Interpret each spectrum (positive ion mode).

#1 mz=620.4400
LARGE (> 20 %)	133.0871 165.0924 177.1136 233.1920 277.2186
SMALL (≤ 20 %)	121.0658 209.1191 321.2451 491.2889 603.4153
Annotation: Peaks explained: 277.2186 C18H29O2+, 133.0871 C6H13O3+. C32H62NO10+; most likely C32H58O10 as [M+NH4]+. No structure assigned. Likely class: Benzene and substituted derivatives. Observed at 1021 s.
Ranked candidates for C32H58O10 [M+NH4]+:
  Igepal CA, CC(C)(C)CC(C)(C)c1ccc(OCCOCCOCCOCCOCCOCCOCCOCCOCCO)cc1, p=44%
  CCCCCCCCc1ccc(OCCOCCOCCOCCOCCOCCOCCOCCOCCO)cc1, p=14%
  not listed, p=42%

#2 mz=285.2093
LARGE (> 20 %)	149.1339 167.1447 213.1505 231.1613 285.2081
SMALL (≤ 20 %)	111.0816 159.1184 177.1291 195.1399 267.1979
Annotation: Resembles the [M+H]+ spectrum of 1,4-dioxacyclohexadecane-5,16-dione (O=C1CCCCCCCCCCC(=O)OCCO1, m/z 257.1747); the precursor differs by +C2H4. Formula C16H28O4, [M+H]+. Treat the relationship as a lead only. Observed at 1026 s.

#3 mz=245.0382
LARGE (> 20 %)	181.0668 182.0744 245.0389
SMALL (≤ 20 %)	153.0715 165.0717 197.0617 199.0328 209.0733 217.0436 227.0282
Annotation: Fragments: 227.0282 C14H8ClO+, 217.0436 C13H10ClO+, 181.0668 C13H9O+. Tentative composition C14H10ClO2+. Observed at 1117 s.

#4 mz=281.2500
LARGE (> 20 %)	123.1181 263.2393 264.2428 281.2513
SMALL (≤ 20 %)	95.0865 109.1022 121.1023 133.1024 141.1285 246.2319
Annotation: Assigned ions: 263.2393 C18H31O+, 133.1024 C10H13+, 123.1181 C9H15+, 121.1023 C9H13+, 109.1022 C8H13+, 95.0865 C7H11+. Ion formula C18H33O2+; adduct and structure open. Observed at 1139 s.

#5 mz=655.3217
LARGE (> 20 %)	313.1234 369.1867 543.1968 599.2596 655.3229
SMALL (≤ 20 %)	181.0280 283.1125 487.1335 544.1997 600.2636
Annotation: Ion C35H40FN8O4+; neutral C35H39FN8O4, RDBE 20; structure open. Observed at 1245 s.

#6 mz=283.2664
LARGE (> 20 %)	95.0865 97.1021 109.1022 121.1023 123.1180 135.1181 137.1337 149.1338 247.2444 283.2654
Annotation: Fragment formulas: 123.1180 C9H15+, 109.1022 C8H13+, 95.0865 C7H11+. C18H35O2+; most likely C18H34O2 as [M+H]+. No structure assigned. Observed at 1314 s.

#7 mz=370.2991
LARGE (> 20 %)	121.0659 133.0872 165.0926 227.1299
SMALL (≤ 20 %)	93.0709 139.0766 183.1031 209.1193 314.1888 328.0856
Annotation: C21H40NO4+; most likely C21H36O4 as [M+NH4]+. No structure assigned. Likely class: Phenol ethers. Observed at 1317 s.
Ranked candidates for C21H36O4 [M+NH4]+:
  CCCCCCC(C)(C)c1ccc(OCCOCCOCCO)cc1, p=29%
  not listed, p=71%

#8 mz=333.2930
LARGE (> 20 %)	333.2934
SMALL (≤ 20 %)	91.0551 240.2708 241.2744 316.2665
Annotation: Ion formula C21H37N2O+; adduct and structure open. Observed at 1355 s.

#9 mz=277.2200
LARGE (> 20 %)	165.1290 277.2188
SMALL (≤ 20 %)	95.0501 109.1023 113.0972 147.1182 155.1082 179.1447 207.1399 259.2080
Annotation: Ion formula C18H29O2+; adduct and structure open. Observed at 1388 s.

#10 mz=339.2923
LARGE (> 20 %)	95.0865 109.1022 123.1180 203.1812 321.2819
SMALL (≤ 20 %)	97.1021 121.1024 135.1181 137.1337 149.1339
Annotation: Fragment formulas: 321.2819 C21H37O2+, 149.1339 C11H17+, 137.1337 C10H17+, 123.1180 C9H15+, 109.1022 C8H13+, 95.0865 C7H11+. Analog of FA 18:2;O; mass difference +42.0470, +C3H6. Ion C21H39O3+, neutral C21H38O3. The link is tentative. Observed at 1391 s.

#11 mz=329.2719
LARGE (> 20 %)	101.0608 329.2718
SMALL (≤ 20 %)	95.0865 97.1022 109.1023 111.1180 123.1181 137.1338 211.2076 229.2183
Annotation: Best formula C19H36O4 as [M+H]+; not identified further. Observed at 1418 s.

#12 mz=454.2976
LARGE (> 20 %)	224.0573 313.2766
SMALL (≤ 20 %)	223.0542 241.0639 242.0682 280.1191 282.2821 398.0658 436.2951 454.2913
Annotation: lysophosphatidylethanolamine; LPE 16:0; C21H44NO7P; [M+H]+. Observed at 1439 s.

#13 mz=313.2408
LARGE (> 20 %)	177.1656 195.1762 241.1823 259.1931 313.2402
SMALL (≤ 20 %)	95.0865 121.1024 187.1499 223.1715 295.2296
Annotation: Tentative composition C18H33O4+. Observed at 1511 s.
Ranked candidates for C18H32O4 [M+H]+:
  1,6-dioxacycloicosane-7,20-dione, O=C1CCCCCCCCCCCCC(=O)OCCCCO1, p=22%
  not listed, p=78%

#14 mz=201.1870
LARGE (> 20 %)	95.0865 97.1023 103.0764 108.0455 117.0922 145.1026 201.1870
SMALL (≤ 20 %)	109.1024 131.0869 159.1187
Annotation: C12H25O2+; most likely C12H24O2 as [M+H]+. No structure assigned. Likely class: Fatty Acyls. Observed at 1540 s.
Ranked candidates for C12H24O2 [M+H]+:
  Methyl undecanoate, CCCCCCCCCCC(=O)OC, p=13%
  Dodecanoic acid, CCCCCCCCCCCC(=O)O, p=9%
  not listed, p=78%

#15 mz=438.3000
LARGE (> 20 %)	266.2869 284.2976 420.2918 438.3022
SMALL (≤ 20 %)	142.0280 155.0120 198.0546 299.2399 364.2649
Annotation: Peaks explained: 284.2976 C18H38NO+, 266.2869 C18H36N+, 155.0120 C3H8O5P+, 142.0280 C2H9NO4P+. C21H44NO6P, [M+H]+: LPE O-16:1 or an isomer (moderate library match). Class: ether lysophosphatidylethanolamine. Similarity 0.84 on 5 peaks. Observed at 1622 s.

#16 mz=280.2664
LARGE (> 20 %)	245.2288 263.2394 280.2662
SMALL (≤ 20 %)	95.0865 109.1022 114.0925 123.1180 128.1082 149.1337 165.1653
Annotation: Ion formula C18H34NO+; adduct and structure open. Observed at 1704 s.

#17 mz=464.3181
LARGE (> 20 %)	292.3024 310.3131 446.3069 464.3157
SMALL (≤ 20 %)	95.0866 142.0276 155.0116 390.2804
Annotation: [M+H]+ of LPE O-18:2, C23H46NO6P. Observed at 1717 s.

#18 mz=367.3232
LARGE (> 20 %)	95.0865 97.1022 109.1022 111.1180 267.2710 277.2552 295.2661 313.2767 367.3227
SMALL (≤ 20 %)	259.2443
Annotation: Precursor ion composition C23H43O3+; no structure assigned. Observed at 1764 s.

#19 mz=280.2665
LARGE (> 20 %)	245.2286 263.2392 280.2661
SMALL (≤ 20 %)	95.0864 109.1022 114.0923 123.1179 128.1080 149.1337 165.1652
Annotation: Assigned ions: 263.2392 C18H31O+, 245.2286 C18H29+. Ion formula C18H34NO+; adduct and structure open. Likely class: Fatty Acyls. Observed at 1766 s.

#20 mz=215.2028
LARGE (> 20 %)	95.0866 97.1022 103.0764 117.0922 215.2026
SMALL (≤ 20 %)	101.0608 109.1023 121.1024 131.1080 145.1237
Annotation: Peaks explained: 117.0922 C6H13O2+, 103.0764 C5H11O2+, 97.1022 C7H13+, 95.0866 C7H11+. C13H27O2+; most likely C13H26O2 as [M+H]+. No structure assigned. Observed at 1784 s.
Ranked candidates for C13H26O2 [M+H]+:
  Methyl laurate, CCCCCCCCCCCC(=O)OC, p=9%
  Tridecanoic acid, CCCCCCCCCCCCC(=O)O, p=7%
  not listed, p=84%

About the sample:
Species: Mus musculus
MS platform: LTQ Orbitrap Velos
Preparation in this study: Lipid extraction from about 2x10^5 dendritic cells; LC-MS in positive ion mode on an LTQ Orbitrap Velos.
Treatment: mock inoculum
Method: lipidomics, positive mode, LTQ Orbitrap Velos
Material: dendritic cells
Time: 12 h
Title: Mouse dendritic cell lipidome response to wild-type West Nile virus (WNV-NY)
Keywords: omics, proteomics, West Nile virus
